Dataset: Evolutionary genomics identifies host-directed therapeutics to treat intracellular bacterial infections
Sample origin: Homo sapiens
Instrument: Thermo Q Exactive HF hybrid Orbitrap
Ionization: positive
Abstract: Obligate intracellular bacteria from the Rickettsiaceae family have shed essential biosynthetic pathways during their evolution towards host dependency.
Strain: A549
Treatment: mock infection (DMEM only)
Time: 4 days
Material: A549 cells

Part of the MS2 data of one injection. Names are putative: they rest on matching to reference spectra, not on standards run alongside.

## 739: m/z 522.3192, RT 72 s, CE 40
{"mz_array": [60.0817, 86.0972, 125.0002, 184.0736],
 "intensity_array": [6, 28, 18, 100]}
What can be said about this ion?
Lipid PC 17:1 (C25H49NO8P, [M]+); chains and positions are not fixed.
Fragment ions: m/z 60.0817 C3H10N+; m/z 86.0972 C5H12N+; m/z 125.0002 C2H6O4P+; m/z 184.0736 C5H15NO4P+

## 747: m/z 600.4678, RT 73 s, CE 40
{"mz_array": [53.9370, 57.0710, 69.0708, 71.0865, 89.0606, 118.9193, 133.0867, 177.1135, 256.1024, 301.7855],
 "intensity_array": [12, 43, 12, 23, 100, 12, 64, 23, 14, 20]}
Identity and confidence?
[M+NH4]+ of C30H62O10: Polidocanol, CCCCCCCCCCCCOCCOCCOCCOCCOCCOCCOCCOCCOCCO, or an isomer much like it. Likely class: Organooxygen compounds.
Fragment ions: m/z 57.0710 C4H9+; m/z 69.0708 C5H9+; m/z 71.0865 C5H11+; m/z 89.0606 C4H9O2+; m/z 133.0867 C6H13O3+; m/z 177.1135 C8H17O4+
Structure candidates for C30H62O10 [M+NH4]+, most likely first: Polidocanol, CCCCCCCCCCCCOCCOCCOCCOCCOCCOCCOCCOCCOCCO 0.45; none of these 0.55

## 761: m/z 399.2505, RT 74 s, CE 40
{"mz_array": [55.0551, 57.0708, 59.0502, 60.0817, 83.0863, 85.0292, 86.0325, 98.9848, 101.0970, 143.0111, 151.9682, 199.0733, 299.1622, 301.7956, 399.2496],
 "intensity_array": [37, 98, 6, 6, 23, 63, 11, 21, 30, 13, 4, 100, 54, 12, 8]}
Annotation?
Ion formula C18H40O7P+; adduct and structure open.
Fragment ions: m/z 55.0551 C4H7+; m/z 57.0708 C4H9+; m/z 59.0502 C3H7O+; m/z 83.0863 C6H11+; m/z 85.0292 C4H5O2+; m/z 98.9848 H4O4P+; m/z 101.0970 C6H13O+; m/z 143.0111 C2H8O5P+; m/z 199.0733 C6H16O5P+; m/z 399.2496 C18H40O7P+ precursor

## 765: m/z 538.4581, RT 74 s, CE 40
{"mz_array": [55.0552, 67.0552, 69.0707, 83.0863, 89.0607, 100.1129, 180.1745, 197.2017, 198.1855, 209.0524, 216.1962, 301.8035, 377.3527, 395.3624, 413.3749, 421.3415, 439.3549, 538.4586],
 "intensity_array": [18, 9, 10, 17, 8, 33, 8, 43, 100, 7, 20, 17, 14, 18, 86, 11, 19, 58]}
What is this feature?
Likely formula C31H59N3O4 ([M+H]+, ion C31H60N3O4+).
Fragment ions: m/z 55.0552 C4H7+; m/z 67.0552 C5H7+; m/z 69.0707 C5H9+; m/z 83.0863 C6H11+; m/z 100.1129 C6H14N+; m/z 197.2017 C12H25N2+; m/z 198.1855 C12H24NO+; m/z 216.1962 C12H26NO2+; m/z 413.3749 C24H49N2O3+; m/z 439.3549 C25H47N2O4+ loss of C6H13N; m/z 538.4586 C31H60N3O4+ precursor
Structure candidates for C31H59N3O4 [M+H]+, most likely first: O=C(O)CCCCCCCCCCCNC(=O)CCCCCCCCCCCNC(=O)NC1CCCCC1 (in silico) 0.22; none of these 0.78

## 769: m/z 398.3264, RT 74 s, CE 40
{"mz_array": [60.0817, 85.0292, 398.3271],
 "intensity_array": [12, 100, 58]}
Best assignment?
CAR 16:1, C23H43NO4, [M+H]+; acylcarnitine by its class-specific fragments.
Fragment ions: m/z 60.0817 C3H10N+; m/z 85.0292 C4H5O2+; m/z 398.3271 C23H44NO4+ precursor

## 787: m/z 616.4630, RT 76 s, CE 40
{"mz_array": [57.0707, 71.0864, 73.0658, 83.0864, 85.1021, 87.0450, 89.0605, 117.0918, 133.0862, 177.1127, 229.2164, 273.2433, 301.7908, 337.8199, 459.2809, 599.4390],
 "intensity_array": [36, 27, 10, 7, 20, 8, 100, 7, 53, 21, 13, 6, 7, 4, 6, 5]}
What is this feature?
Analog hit: Polidocanol | CCCCCCCCCCCCOCCOCCOCCOCCOCCOCCOCCOCCOCCO | [M+NH4]+ | delta +15.9949 | +O. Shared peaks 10, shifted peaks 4. Formula C30H62O11, [M+NH4]+. Likely change: an extra oxygen (hydroxylated or oxidized form). The formula is firmer than the structure.
Fragment ions: m/z 57.0707 C4H9+; m/z 71.0864 C5H11+; m/z 73.0658 C4H9O+; m/z 83.0864 C6H11+; m/z 85.1021 C6H13+; m/z 87.0450 C4H7O2+; m/z 89.0605 C4H9O2+; m/z 117.0918 C6H13O2+; m/z 133.0862 C6H13O3+; m/z 177.1127 C8H17O4+; m/z 273.2433 C16H33O3+; m/z 599.4390 C30H63O11+ loss of NH3

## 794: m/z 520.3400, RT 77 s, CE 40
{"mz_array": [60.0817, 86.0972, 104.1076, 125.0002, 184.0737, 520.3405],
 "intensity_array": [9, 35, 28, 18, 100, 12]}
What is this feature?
[M+H]+ of LPC 18:2, C26H50NO7P (rule-based lipid annotation).
Fragment ions: m/z 60.0817 C3H10N+; m/z 86.0972 C5H12N+; m/z 104.1076 C5H14NO+; m/z 125.0002 C2H6O4P+; m/z 184.0737 C5H15NO4P+; m/z 520.3405 C26H51NO7P+ precursor

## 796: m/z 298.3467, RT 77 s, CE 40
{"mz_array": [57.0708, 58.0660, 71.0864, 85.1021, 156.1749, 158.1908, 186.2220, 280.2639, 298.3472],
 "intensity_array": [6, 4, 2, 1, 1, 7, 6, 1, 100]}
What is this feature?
Ion formula C20H44N+; adduct and structure open.
Fragment ions: m/z 57.0708 C4H9+; m/z 58.0660 C3H8N+; m/z 71.0864 C5H11+; m/z 85.1021 C6H13+; m/z 156.1749 C10H22N+; m/z 158.1908 C10H24N+; m/z 186.2220 C12H28N+; m/z 298.3472 C20H44N+ precursor

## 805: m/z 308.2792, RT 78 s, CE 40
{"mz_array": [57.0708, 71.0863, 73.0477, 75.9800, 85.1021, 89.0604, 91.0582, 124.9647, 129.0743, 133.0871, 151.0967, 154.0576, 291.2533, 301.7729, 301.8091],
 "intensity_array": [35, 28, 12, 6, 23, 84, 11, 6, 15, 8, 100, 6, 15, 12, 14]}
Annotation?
Likely formula C16H34O4 ([M+NH4]+, ion C16H38NO4+).
Fragment ions: m/z 57.0708 C4H9+; m/z 71.0863 C5H11+; m/z 85.1021 C6H13+; m/z 151.0967 C6H15O4+
Structure candidates for C16H34O4 [M+NH4]+, most likely first: 2-[2-(2-decoxyethoxy)ethoxy]ethanol, CCCCCCCCCCOCCOCCOCCO 0.49; 2-[2-[2-(8-methylnonoxy)ethoxy]ethoxy]ethanol, CC(C)CCCCCCCOCCOCCOCCO 0.14; 2-[2-[2-(3-methylnonoxy)ethoxy]ethoxy]ethanol, CCCCCCC(C)CCOCCOCCOCCO 0.06; 2-[2-[2-(7-methylnonoxy)ethoxy]ethoxy]ethanol, CCC(C)CCCCCCOCCOCCOCCO 0.04; none of these 0.27

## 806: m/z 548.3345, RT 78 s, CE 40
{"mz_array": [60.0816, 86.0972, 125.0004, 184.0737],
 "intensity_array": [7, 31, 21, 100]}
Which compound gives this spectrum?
Ion formula C27H51NO8P+; adduct and structure open.
Fragment ions: m/z 60.0816 C3H10N+; m/z 86.0972 C5H12N+; m/z 125.0004 C2H6O4P+; m/z 184.0737 C5H15NO4P+

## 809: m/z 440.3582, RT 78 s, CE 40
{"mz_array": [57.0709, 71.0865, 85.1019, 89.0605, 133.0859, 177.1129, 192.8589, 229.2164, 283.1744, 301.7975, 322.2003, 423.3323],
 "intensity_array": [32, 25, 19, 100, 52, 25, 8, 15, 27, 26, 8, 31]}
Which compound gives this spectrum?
Likely formula C22H46O7 ([M+NH4]+, ion C22H50NO7+).
Fragment ions: m/z 57.0709 C4H9+; m/z 71.0865 C5H11+; m/z 85.1019 C6H13+; m/z 89.0605 C4H9O2+; m/z 133.0859 C6H13O3+; m/z 177.1129 C8H17O4+
Structure candidates for C22H46O7 [M+NH4]+, most likely first: CCCCCCCCCCOCCOCCOCCOCCOCCOCCO 0.45; CC(C)CCCCCCCOCCOCCOCCOCCOCCOCCO 0.06; none of these 0.49

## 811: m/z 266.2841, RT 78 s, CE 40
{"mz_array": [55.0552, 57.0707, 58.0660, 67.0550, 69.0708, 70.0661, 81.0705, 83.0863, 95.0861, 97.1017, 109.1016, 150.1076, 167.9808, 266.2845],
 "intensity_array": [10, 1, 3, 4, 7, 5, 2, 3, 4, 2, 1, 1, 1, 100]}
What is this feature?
Ion formula C18H36N+; adduct and structure open. Possibly formed in the source.
Fragment ions: m/z 55.0552 C4H7+; m/z 57.0707 C4H9+; m/z 58.0660 C3H8N+; m/z 67.0550 C5H7+; m/z 69.0708 C5H9+; m/z 70.0661 C4H8N+; m/z 81.0705 C6H9+; m/z 83.0863 C6H11+; m/z 95.0861 C7H11+; m/z 97.1017 C7H13+; m/z 109.1016 C8H13+; m/z 266.2845 C18H36N+ precursor

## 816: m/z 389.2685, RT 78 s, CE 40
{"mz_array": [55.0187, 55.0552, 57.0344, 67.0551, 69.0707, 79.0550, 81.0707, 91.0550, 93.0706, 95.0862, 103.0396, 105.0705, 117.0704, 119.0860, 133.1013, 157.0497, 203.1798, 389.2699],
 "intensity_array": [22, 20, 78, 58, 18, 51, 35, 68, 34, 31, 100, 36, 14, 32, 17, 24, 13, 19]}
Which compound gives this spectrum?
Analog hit: FA 20:4 amide of threonine | [M+H]+ | delta -17.0265 | -H3N. 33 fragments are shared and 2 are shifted. Ion formula C24H37O4+. The link is tentative.
Fragment ions: m/z 55.0552 C4H7+; m/z 57.0344 C3H5O+; m/z 67.0551 C5H7+; m/z 69.0707 C5H9+; m/z 79.0550 C6H7+; m/z 81.0707 C6H9+; m/z 91.0550 C7H7+; m/z 93.0706 C7H9+; m/z 95.0862 C7H11+; m/z 103.0396 C4H7O3+; m/z 105.0705 C8H9+; m/z 117.0704 C9H9+; m/z 119.0860 C9H11+; m/z 133.1013 C10H13+; m/z 203.1798 C15H23+; m/z 389.2699 C24H37O4+ precursor

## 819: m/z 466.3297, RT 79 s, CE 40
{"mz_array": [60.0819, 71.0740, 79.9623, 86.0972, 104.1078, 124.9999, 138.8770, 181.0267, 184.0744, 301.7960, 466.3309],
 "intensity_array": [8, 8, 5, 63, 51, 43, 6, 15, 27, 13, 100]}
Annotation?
Lipid LPC O-15:1 (C23H48NO6P, [M+H]+); chains and positions are not fixed.
Fragment ions: m/z 60.0819 C3H10N+; m/z 86.0972 C5H12N+; m/z 104.1078 C5H14NO+; m/z 124.9999 C2H6O4P+; m/z 181.0267 C5H10O5P+; m/z 184.0744 C5H15NO4P+; m/z 466.3309 C23H49NO6P+ precursor

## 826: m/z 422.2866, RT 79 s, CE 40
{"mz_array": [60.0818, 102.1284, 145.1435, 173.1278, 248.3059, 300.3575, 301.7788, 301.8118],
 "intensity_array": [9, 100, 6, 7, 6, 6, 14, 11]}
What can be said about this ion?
No annotation.

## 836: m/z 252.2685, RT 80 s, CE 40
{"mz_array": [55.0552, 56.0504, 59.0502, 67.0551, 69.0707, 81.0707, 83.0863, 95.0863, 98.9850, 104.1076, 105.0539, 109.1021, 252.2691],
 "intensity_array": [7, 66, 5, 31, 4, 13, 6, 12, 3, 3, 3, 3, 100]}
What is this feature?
Ion formula C17H34N+; adduct and structure open.
Fragment ions: m/z 55.0552 C4H7+; m/z 56.0504 C3H6N+; m/z 67.0551 C5H7+; m/z 69.0707 C5H9+; m/z 81.0707 C6H9+; m/z 83.0863 C6H11+; m/z 95.0863 C7H11+; m/z 109.1021 C8H13+; m/z 252.2691 C17H34N+ precursor

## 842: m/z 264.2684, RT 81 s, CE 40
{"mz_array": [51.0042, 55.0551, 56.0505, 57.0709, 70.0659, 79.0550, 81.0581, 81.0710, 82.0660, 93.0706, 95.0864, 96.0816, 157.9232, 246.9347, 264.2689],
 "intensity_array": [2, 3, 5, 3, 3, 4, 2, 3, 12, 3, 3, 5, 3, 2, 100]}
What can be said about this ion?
Ion formula C18H34N+; adduct and structure open.
Fragment ions: m/z 55.0551 C4H7+; m/z 56.0505 C3H6N+; m/z 57.0709 C4H9+; m/z 70.0659 C4H8N+; m/z 79.0550 C6H7+; m/z 81.0710 C6H9+; m/z 82.0660 C5H8N+; m/z 93.0706 C7H9+; m/z 95.0864 C7H11+; m/z 96.0816 C6H10N+; m/z 264.2689 C18H34N+ precursor

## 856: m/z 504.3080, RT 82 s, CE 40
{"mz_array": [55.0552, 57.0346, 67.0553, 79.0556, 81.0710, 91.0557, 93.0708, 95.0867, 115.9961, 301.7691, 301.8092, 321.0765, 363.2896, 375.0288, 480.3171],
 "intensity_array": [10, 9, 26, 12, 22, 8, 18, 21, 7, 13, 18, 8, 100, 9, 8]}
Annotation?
[M+H]+ of LPE 20:3, C25H46NO7P (rule-based lipid annotation).
Fragment ions: m/z 55.0552 C4H7+; m/z 57.0346 C3H5O+; m/z 67.0553 C5H7+; m/z 79.0556 C6H7+; m/z 81.0710 C6H9+; m/z 91.0557 C7H7+; m/z 93.0708 C7H9+; m/z 95.0867 C7H11+

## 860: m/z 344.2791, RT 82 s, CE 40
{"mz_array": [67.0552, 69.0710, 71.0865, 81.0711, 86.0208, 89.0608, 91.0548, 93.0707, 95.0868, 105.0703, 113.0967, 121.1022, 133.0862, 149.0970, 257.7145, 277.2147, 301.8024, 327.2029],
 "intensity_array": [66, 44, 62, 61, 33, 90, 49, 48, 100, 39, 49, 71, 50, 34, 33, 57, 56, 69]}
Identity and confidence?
Ion formula C19H38NO4+; adduct and structure open.
Fragment ions: m/z 67.0552 C5H7+; m/z 69.0710 C5H9+; m/z 71.0865 C5H11+; m/z 81.0711 C6H9+; m/z 91.0548 C7H7+; m/z 93.0707 C7H9+; m/z 95.0868 C7H11+; m/z 105.0703 C8H9+; m/z 113.0967 C7H13O+; m/z 121.1022 C9H13+; m/z 149.0970 C10H13O+

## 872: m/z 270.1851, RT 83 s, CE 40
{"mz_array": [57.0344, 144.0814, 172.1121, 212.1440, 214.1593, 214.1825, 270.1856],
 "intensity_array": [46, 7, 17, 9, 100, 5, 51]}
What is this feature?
Likely formula C18H23NO ([M+H]+, ion C18H24NO+).
Fragment ions: m/z 57.0344 C3H5O+; m/z 144.0814 C10H10N+; m/z 172.1121 C12H14N+ loss of C6H10O; m/z 212.1440 C15H18N+ loss of C3H6O; m/z 214.1593 C15H20N+ loss of C3H4O; m/z 270.1856 C18H24NO+ precursor

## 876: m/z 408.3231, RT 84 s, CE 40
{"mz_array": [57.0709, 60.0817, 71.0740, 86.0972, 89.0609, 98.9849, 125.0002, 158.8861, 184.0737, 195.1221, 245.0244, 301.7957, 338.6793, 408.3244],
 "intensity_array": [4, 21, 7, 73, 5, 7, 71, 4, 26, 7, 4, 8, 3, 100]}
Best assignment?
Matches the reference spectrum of Miltefosine. Formula C21H47NO4P, ion [M]+, structure CCCCCCCCCCCCCCCCOP(=O)(O)OCC[N+](C)(C)C. Chain, branch and double-bond positions are not determined.
Fragment ions: m/z 57.0709 C4H9+; m/z 60.0817 C3H10N+; m/z 86.0972 C5H12N+; m/z 98.9849 H4O4P+; m/z 125.0002 C2H6O4P+; m/z 184.0737 C5H15NO4P+; m/z 408.3244 C21H47NO4P+ precursor

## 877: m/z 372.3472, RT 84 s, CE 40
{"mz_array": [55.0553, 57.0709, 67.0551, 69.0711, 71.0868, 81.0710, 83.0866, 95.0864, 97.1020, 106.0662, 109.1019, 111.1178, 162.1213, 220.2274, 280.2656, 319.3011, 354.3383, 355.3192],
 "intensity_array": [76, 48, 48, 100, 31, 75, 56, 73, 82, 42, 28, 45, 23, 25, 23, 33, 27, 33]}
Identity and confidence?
Ion formula C22H46NO3+; adduct and structure open.
Fragment ions: m/z 55.0553 C4H7+; m/z 57.0709 C4H9+; m/z 67.0551 C5H7+; m/z 69.0711 C5H9+; m/z 71.0868 C5H11+; m/z 81.0710 C6H9+; m/z 83.0866 C6H11+; m/z 95.0864 C7H11+; m/z 97.1020 C7H13+; m/z 106.0662 C7H8N+; m/z 109.1019 C8H13+; m/z 111.1178 C8H15+; m/z 319.3011 C22H39O+ loss of 2 H2O + NH3; m/z 354.3383 C22H44NO2+ loss of H2O

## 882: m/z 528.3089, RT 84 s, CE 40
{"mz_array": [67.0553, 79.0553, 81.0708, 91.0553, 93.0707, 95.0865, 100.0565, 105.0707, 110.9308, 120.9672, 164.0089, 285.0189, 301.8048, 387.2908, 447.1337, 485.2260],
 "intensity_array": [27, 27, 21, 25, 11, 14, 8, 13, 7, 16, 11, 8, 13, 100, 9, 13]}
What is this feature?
Fragments are those of a lysophosphatidylethanolamine. Mass fits LPE 22:5, C27H46NO7P, as [M+H]+. The chain is known only by its carbons and double bonds.
Fragment ions: m/z 67.0553 C5H7+; m/z 79.0553 C6H7+; m/z 81.0708 C6H9+; m/z 91.0553 C7H7+; m/z 93.0707 C7H9+; m/z 95.0865 C7H11+; m/z 105.0707 C8H9+; m/z 387.2908 C25H39O3+

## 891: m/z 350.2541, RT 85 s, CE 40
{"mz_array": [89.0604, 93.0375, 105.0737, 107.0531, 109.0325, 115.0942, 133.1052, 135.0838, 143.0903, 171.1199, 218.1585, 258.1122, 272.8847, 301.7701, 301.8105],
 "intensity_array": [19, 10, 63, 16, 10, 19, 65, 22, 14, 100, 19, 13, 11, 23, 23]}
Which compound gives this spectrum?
No annotation.

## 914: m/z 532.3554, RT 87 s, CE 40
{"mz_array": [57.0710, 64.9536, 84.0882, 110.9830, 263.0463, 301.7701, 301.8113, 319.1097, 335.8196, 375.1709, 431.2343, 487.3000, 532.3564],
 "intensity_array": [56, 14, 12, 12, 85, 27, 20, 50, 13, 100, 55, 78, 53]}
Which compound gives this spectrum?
Unknown.

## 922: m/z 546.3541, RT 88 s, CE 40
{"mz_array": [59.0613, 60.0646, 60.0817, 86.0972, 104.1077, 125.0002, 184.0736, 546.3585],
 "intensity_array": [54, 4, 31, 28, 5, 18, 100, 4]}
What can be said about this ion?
lysophosphatidylcholine; LPC 20:3; C28H52NO7P; [M+H]+.
Fragment ions: m/z 60.0817 C3H10N+; m/z 86.0972 C5H12N+; m/z 104.1077 C5H14NO+; m/z 125.0002 C2H6O4P+; m/z 184.0736 C5H15NO4P+; m/z 546.3585 C28H53NO7P+ precursor

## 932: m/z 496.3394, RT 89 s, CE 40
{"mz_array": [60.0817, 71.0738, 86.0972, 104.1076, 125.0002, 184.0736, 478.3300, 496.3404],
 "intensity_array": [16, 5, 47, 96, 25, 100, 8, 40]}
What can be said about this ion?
Lipid: LPC 16:0 (C24H50NO7P, [M+H]+). The spectrum gives chain length, not branching or attachment site.
Fragment ions: m/z 60.0817 C3H10N+; m/z 86.0972 C5H12N+; m/z 104.1076 C5H14NO+; m/z 125.0002 C2H6O4P+; m/z 184.0736 C5H15NO4P+; m/z 496.3404 C24H51NO7P+ precursor

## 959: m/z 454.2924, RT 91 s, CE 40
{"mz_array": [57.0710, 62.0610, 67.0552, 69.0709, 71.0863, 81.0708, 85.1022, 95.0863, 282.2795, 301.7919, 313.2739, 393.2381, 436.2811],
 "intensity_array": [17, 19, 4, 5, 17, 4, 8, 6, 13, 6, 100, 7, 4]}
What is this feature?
LPE 16:0, C21H44NO7P, [M+H]+; lysophosphatidylethanolamine by its class-specific fragments.
Fragment ions: m/z 57.0710 C4H9+; m/z 62.0610 C2H8NO+; m/z 67.0552 C5H7+; m/z 69.0709 C5H9+; m/z 71.0863 C5H11+; m/z 81.0708 C6H9+; m/z 85.1022 C6H13+; m/z 95.0863 C7H11+

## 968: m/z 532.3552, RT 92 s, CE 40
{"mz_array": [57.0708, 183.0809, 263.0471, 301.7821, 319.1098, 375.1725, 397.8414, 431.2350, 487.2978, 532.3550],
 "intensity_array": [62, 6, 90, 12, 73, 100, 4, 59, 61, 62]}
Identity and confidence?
Not annotated.
